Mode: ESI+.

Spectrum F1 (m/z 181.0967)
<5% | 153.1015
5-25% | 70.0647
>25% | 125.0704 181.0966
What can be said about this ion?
Ion formula C9H13N2O2+; adduct and structure open. (p = 0.99). RT = 2.9 min.
Fragment ions: 70.0647 C4H8N+ loss of C5H5NO2 | 125.0704 C6H9N2O+ loss of C3H4O | 153.1015 C8H13N2O+ loss of CO | 181.0966 C9H13N2O2+ precursor

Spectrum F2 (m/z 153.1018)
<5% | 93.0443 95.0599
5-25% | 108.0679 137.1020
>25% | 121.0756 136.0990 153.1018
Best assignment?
Ion C8H13N2O+, likely [M+H]+ of C8H12N2O; structure open. Class: Diazines. (p = 0.97). RT = 3.0 min.
Chance of each structure for C8H12N2O [M+H]+: 5-methyl-1-oxido-2-propan-2-ylpyrazin-1-ium, Cc1c[n+]([O-])c(C(C)C)cn1 7% | 2-methyl-1-oxido-5-propan-2-ylpyrazin-1-ium, Cc1cnc(C(C)C)c[n+]1[O-] 4% | not listed 89%
Fragment ions: 95.0599 C5H7N2+ loss of C3H6O | 121.0756 C7H9N2+ loss of CH4O | 153.1018 C8H13N2O+ precursor

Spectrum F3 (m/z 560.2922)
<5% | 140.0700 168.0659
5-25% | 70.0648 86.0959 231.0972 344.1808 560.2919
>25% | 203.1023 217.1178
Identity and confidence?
Ion C24H42N5O10+, likely [M+H]+ of C24H41N5O10; structure open. Class: Polypeptides. (p = 0.97). RT = 3.1 min.
Chance of each structure for C24H41N5O10 [M+H]+: CCC(C)C(NC(=O)C(CCC(=O)O)NC(=O)C(N)C(C)O)C(=O)N1CCCC1C(=O)NC(C(=O)O)C(C)O (in silico) 12% | CC(C)CC(NC(=O)C(CCC(=O)O)NC(=O)C(N)C(C)O)C(=O)N1CCCC1C(=O)NC(C(=O)O)C(C)O (in silico) 7% | not listed 81%
Fragment ions: 70.0648 C4H8N+ | 86.0959 C5H12N+ | 203.1023 C8H15N2O4+ | 217.1178 C9H17N2O4+ | 231.0972 C9H15N2O5+ | 344.1808 C15H26N3O6+ | 560.2919 C24H42N5O10+ precursor

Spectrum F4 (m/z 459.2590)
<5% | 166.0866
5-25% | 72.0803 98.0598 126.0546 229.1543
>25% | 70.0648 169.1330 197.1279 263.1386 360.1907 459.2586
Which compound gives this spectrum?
Ion C24H35N4O5+, likely [M+H]+ of C24H34N4O5; structure open. Class: Polypeptides. (p = 0.99). RT = 3.2 min.
Chance of each structure for C24H34N4O5 [M+H]+: CC(C)C(N)C(=O)N1CCCC1C(=O)N1CCCC1C(=O)NC(Cc1ccccc1)C(=O)O (in silico) 22% | not listed 78%
Fragment ions: 70.0648 C4H8N+ | 72.0803 C4H10N+ | 98.0598 C5H8NO+ | 126.0546 C6H8NO2+ | 169.1330 C9H17N2O+ | 197.1279 C10H17N2O2+ | 229.1543 C11H21N2O3+ | 263.1386 C14H19N2O3+ loss of C10H16N2O2 | 360.1907 C19H26N3O4+ loss of C5H9NO | 459.2586 C24H35N4O5+ precursor

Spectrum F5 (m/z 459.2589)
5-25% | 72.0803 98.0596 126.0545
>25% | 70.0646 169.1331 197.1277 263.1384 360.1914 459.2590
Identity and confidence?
Ion C24H35N4O5+, likely [M+H]+ of C24H34N4O5; structure open. Class: Polypeptides. (p = 0.99). RT = 3.2 min.
Chance of each structure for C24H34N4O5 [M+H]+: CC(C)C(N)C(=O)N1CCCC1C(=O)N1CCCC1C(=O)NC(Cc1ccccc1)C(=O)O (in silico) 22% | not listed 78%
Fragment ions: 70.0646 C4H8N+ | 72.0803 C4H10N+ | 98.0596 C5H8NO+ | 126.0545 C6H8NO2+ | 169.1331 C9H17N2O+ | 197.1277 C10H17N2O2+ | 263.1384 C14H19N2O3+ loss of C10H16N2O2 | 360.1914 C19H26N3O4+ loss of C5H9NO | 459.2590 C24H35N4O5+ precursor

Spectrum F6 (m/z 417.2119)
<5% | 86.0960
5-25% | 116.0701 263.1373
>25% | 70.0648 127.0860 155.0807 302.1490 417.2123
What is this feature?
Ion C21H29N4O5+, likely [M+H]+ of C21H28N4O5; structure open. Class: Polypeptides. (p = 0.98). RT = 3.3 min.
Chance of each structure for C21H28N4O5 [M+H]+: NCC(=O)N1CCCC1C(=O)NC(Cc1ccccc1)C(=O)N1CCCC1C(=O)O (in silico) 21% | not listed 79%
Fragment ions: 70.0648 C4H8N+ | 116.0701 C5H10NO2+ | 127.0860 C6H11N2O+ | 155.0807 C7H11N2O2+ | 263.1373 C14H19N2O3+ loss of C7H10N2O2 | 302.1490 C16H20N3O3+ loss of C5H9NO2 | 417.2123 C21H29N4O5+ precursor

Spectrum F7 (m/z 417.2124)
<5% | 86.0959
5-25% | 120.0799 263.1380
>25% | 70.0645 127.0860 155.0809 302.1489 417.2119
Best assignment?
Ion C21H29N4O5+, likely [M+H]+ of C21H28N4O5; structure open. Class: Polypeptides. (p = 0.99). RT = 3.3 min.
Chance of each structure for C21H28N4O5 [M+H]+: NCC(=O)N1CCCC1C(=O)NC(Cc1ccccc1)C(=O)N1CCCC1C(=O)O (in silico) 21% | not listed 79%
Fragment ions: 70.0645 C4H8N+ | 86.0959 C5H12N+ | 120.0799 C8H10N+ | 127.0860 C6H11N2O+ | 155.0809 C7H11N2O2+ | 263.1380 C14H19N2O3+ loss of C7H10N2O2 | 302.1489 C16H20N3O3+ loss of C5H9NO2 | 417.2119 C21H29N4O5+ precursor

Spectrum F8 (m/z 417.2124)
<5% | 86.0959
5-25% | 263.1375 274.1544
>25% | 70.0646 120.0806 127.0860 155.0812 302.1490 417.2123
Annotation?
Ion C21H29N4O5+, likely [M+H]+ of C21H28N4O5; structure open. Class: Polypeptides. (p = 0.99). RT = 3.3 min.
Chance of each structure for C21H28N4O5 [M+H]+: NCC(=O)N1CCCC1C(=O)NC(Cc1ccccc1)C(=O)N1CCCC1C(=O)O (in silico) 21% | not listed 79%
Fragment ions: 70.0646 C4H8N+ | 120.0806 C8H10N+ | 127.0860 C6H11N2O+ | 155.0812 C7H11N2O2+ | 263.1375 C14H19N2O3+ loss of C7H10N2O2 | 274.1544 C15H20N3O2+ loss of C6H9NO3 | 302.1490 C16H20N3O3+ loss of C5H9NO2 | 417.2123 C21H29N4O5+ precursor

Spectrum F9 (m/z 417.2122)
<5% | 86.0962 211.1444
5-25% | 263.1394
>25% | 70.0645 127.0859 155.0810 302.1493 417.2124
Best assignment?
Ion C21H29N4O5+, likely [M+H]+ of C21H28N4O5; structure open. Class: Polypeptides. (p = 0.97). RT = 3.4 min.
Chance of each structure for C21H28N4O5 [M+H]+: NCC(=O)N1CCCC1C(=O)NC(Cc1ccccc1)C(=O)N1CCCC1C(=O)O (in silico) 21% | not listed 79%
Fragment ions: 70.0645 C4H8N+ | 127.0859 C6H11N2O+ | 155.0810 C7H11N2O2+ | 302.1493 C16H20N3O3+ loss of C5H9NO2 | 417.2124 C21H29N4O5+ precursor

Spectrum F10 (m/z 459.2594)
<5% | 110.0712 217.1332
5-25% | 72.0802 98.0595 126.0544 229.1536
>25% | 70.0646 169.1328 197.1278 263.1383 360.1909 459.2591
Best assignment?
Ion C24H35N4O5+, likely [M+H]+ of C24H34N4O5; structure open. Class: Polypeptides. (p = 0.99). RT = 3.4 min.
Chance of each structure for C24H34N4O5 [M+H]+: CC(C)C(N)C(=O)N1CCCC1C(=O)N1CCCC1C(=O)NC(Cc1ccccc1)C(=O)O (in silico) 22% | not listed 78%
Fragment ions: 70.0646 C4H8N+ | 72.0802 C4H10N+ | 98.0595 C5H8NO+ | 126.0544 C6H8NO2+ | 169.1328 C9H17N2O+ | 197.1278 C10H17N2O2+ | 229.1536 C11H21N2O3+ | 263.1383 C14H19N2O3+ loss of C10H16N2O2 | 360.1909 C19H26N3O4+ loss of C5H9NO | 459.2591 C24H35N4O5+ precursor

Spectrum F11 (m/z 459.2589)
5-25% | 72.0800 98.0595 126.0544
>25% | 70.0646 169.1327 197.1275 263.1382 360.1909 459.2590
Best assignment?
Ion C24H35N4O5+, likely [M+H]+ of C24H34N4O5; structure open. Class: Polypeptides. (p = 0.99). RT = 3.4 min.
Chance of each structure for C24H34N4O5 [M+H]+: CC(C)C(N)C(=O)N1CCCC1C(=O)N1CCCC1C(=O)NC(Cc1ccccc1)C(=O)O (in silico) 22% | not listed 78%
Fragment ions: 70.0646 C4H8N+ | 72.0800 C4H10N+ | 98.0595 C5H8NO+ | 126.0544 C6H8NO2+ | 169.1327 C9H17N2O+ | 197.1275 C10H17N2O2+ | 263.1382 C14H19N2O3+ loss of C10H16N2O2 | 360.1909 C19H26N3O4+ loss of C5H9NO | 459.2590 C24H35N4O5+ precursor

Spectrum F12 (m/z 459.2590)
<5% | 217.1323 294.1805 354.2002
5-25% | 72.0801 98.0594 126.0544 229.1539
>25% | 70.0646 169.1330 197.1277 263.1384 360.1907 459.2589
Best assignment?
Ion C24H35N4O5+, likely [M+H]+ of C24H34N4O5; structure open. Class: Polypeptides. (p = 0.99). RT = 3.5 min.
Chance of each structure for C24H34N4O5 [M+H]+: CC(C)C(N)C(=O)N1CCCC1C(=O)N1CCCC1C(=O)NC(Cc1ccccc1)C(=O)O (in silico) 22% | not listed 78%
Fragment ions: 70.0646 C4H8N+ | 72.0801 C4H10N+ | 98.0594 C5H8NO+ | 126.0544 C6H8NO2+ | 169.1330 C9H17N2O+ | 197.1277 C10H17N2O2+ | 229.1539 C11H21N2O3+ | 263.1384 C14H19N2O3+ loss of C10H16N2O2 | 360.1907 C19H26N3O4+ loss of C5H9NO | 459.2589 C24H35N4O5+ precursor

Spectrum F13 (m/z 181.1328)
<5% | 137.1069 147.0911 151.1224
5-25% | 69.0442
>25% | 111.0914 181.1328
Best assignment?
Ion C10H17N2O+, likely [M+H]+ of C10H16N2O; structure open. (p = 0.95). RT = 3.5 min.
Fragment ions: 69.0442 C3H5N2+ loss of C7H12O | 111.0914 C6H11N2+ loss of C4H6O | 137.1069 C8H13N2+ loss of C2H4O | 147.0911 C9H11N2+ loss of CH6O | 151.1224 C9H15N2+ loss of CH2O | 181.1328 C10H17N2O+ precursor

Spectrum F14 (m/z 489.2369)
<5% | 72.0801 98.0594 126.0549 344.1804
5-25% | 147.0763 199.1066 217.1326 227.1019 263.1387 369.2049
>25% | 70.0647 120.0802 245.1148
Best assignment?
No annotation. RT = 3.5 min

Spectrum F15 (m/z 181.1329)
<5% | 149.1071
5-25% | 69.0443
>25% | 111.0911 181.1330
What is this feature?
Ion C10H17N2O+, likely [M+H]+ of C10H16N2O; structure open. (p = 0.94). RT = 3.5 min.
Chance of each structure for C10H16N2O [M+H]+: 2-(2-propan-2-ylimidazol-1-yl)butanal, CCC(C=O)n1ccnc1C(C)C 14% | not listed 86%
Fragment ions: 69.0443 C3H5N2+ loss of C7H12O | 111.0911 C6H11N2+ loss of C4H6O | 149.1071 C9H13N2+ loss of CH4O | 181.1330 C10H17N2O+ precursor

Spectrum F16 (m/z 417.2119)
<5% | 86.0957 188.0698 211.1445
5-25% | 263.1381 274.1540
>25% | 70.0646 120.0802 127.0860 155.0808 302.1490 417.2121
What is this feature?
Ion C21H29N4O5+, likely [M+H]+ of C21H28N4O5; structure open. Class: Polypeptides. (p = 0.99). RT = 3.6 min.
Chance of each structure for C21H28N4O5 [M+H]+: NCC(=O)N1CCCC1C(=O)NC(Cc1ccccc1)C(=O)N1CCCC1C(=O)O (in silico) 21% | not listed 79%
Fragment ions: 70.0646 C4H8N+ | 120.0802 C8H10N+ | 127.0860 C6H11N2O+ | 155.0808 C7H11N2O2+ | 211.1445 C11H19N2O2+ | 263.1381 C14H19N2O3+ loss of C7H10N2O2 | 274.1540 C15H20N3O2+ loss of C6H9NO3 | 302.1490 C16H20N3O3+ loss of C5H9NO2 | 417.2121 C21H29N4O5+ precursor

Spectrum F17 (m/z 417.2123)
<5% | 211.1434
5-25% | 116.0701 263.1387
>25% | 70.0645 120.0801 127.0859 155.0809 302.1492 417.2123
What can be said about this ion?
Ion C21H29N4O5+, likely [M+H]+ of C21H28N4O5; structure open. Class: Polypeptides. (p = 1.00). RT = 3.6 min.
Chance of each structure for C21H28N4O5 [M+H]+: NCC(=O)N1CCCC1C(=O)NC(Cc1ccccc1)C(=O)N1CCCC1C(=O)O (in silico) 21% | not listed 79%
Fragment ions: 70.0645 C4H8N+ | 116.0701 C5H10NO2+ | 120.0801 C8H10N+ | 127.0859 C6H11N2O+ | 155.0809 C7H11N2O2+ | 211.1434 C11H19N2O2+ | 263.1387 C14H19N2O3+ loss of C7H10N2O2 | 302.1492 C16H20N3O3+ loss of C5H9NO2 | 417.2123 C21H29N4O5+ precursor

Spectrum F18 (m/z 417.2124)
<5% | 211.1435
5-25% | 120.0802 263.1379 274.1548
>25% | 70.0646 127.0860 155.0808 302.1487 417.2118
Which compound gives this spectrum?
Ion C21H29N4O5+, likely [M+H]+ of C21H28N4O5; structure open. Class: Polypeptides. (p = 0.99). RT = 3.6 min.
Chance of each structure for C21H28N4O5 [M+H]+: NCC(=O)N1CCCC1C(=O)NC(Cc1ccccc1)C(=O)N1CCCC1C(=O)O (in silico) 21% | not listed 79%
Fragment ions: 70.0646 C4H8N+ | 120.0802 C8H10N+ | 127.0860 C6H11N2O+ | 155.0808 C7H11N2O2+ | 211.1435 C11H19N2O2+ | 263.1379 C14H19N2O3+ loss of C7H10N2O2 | 302.1487 C16H20N3O3+ loss of C5H9NO2 | 417.2118 C21H29N4O5+ precursor

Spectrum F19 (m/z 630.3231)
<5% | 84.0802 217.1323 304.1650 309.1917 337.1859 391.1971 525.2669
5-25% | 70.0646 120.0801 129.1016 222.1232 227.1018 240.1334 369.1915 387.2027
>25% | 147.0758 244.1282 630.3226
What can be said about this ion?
Ion C30H44N7O8+, likely [M+H]+ of C30H43N7O8; structure open. Class: Polypeptides. (p = 0.98). RT = 3.6 min.
Chance of each structure for C30H43N7O8 [M+H]+: NCCCCC(NC(=O)C1CCC(=O)N1)C(=O)NC(Cc1ccccc1)C(=O)N1CCCC1C(=O)NC(CCC(N)=O)C(=O)O (in silico) 23% | not listed 77%
Fragment ions: 70.0646 C4H8N+ | 120.0801 C8H10N+ | 129.1016 C6H13N2O+ | 147.0758 C5H11N2O3+ | 222.1232 C11H16N3O2+ | 240.1334 C11H18N3O3+ | 630.3226 C30H44N7O8+ precursor

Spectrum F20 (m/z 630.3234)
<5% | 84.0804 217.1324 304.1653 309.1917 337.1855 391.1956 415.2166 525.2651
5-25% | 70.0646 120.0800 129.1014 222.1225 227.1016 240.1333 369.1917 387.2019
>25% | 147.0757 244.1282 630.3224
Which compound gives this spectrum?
Ion C30H44N7O8+, likely [M+H]+ of C30H43N7O8; structure open. Class: Polypeptides. (p = 0.98). RT = 3.6 min.
Chance of each structure for C30H43N7O8 [M+H]+: NCCCCC(NC(=O)C1CCC(=O)N1)C(=O)NC(Cc1ccccc1)C(=O)N1CCCC1C(=O)NC(CCC(N)=O)C(=O)O (in silico) 23% | not listed 77%
Fragment ions: 70.0646 C4H8N+ | 120.0800 C8H10N+ | 129.1014 C6H13N2O+ | 147.0757 C5H11N2O3+ | 222.1225 C11H16N3O2+ | 240.1333 C11H18N3O3+ | 630.3224 C30H44N7O8+ precursor

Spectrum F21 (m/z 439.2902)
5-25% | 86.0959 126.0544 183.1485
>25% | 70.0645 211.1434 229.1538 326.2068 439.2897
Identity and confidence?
Ion C22H39N4O5+, likely [M+H]+ of C22H38N4O5; structure open. Class: Polypeptides. (p = 0.99). RT = 3.6 min.
Chance of each structure for C22H38N4O5 [M+H]+: CC(C)CC(N)C(=O)N1CCCC1C(=O)N1CCCC1C(=O)NC(CC(C)C)C(=O)O 4% | CCC(C)C(NC(=O)C1CCCN1C(=O)C1CCCN1C(=O)C(N)CC(C)C)C(=O)O (in silico) 4% | CCC(C)C(N)C(=O)N1CCCC1C(=O)N1CCCC1C(=O)NC(C(=O)O)C(C)CC (in silico) 3% | CCC(C)C(N)C(=O)N1CCCC1C(=O)N1CCCC1C(=O)NC(CC(C)C)C(=O)O (in silico) 3% | not listed 86%
Fragment ions: 70.0645 C4H8N+ | 86.0959 C5H12N+ | 126.0544 C6H8NO2+ | 183.1485 C10H19N2O+ | 211.1434 C11H19N2O2+ | 229.1538 C11H21N2O3+ | 439.2897 C22H39N4O5+ precursor

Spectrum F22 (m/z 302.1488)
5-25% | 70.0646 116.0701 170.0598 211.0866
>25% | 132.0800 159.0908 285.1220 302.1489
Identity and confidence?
Ion formula C16H20N3O3+; adduct and structure open. Class: Carboxylic acids and derivatives. (p = 1.00). RT = 3.7 min.
Fragment ions: 70.0646 C4H8N+ | 116.0701 C5H10NO2+ loss of C11H10N2O | 132.0800 C9H10N+ loss of C7H10N2O3 | 159.0908 C10H11N2+ loss of C6H9NO3 | 170.0598 C11H8NO+ loss of C5H12N2O2 | 211.0866 C13H11N2O+ loss of C3H9NO2 | 285.1220 C16H17N2O3+ loss of NH3 | 302.1489 C16H20N3O3+ precursor

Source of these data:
Source: Burkholderia cenocepacia
Instrument: impact II
Sample: medium: LB; extract: solid-phase extraction; strain: K562; time: 48 h
Study: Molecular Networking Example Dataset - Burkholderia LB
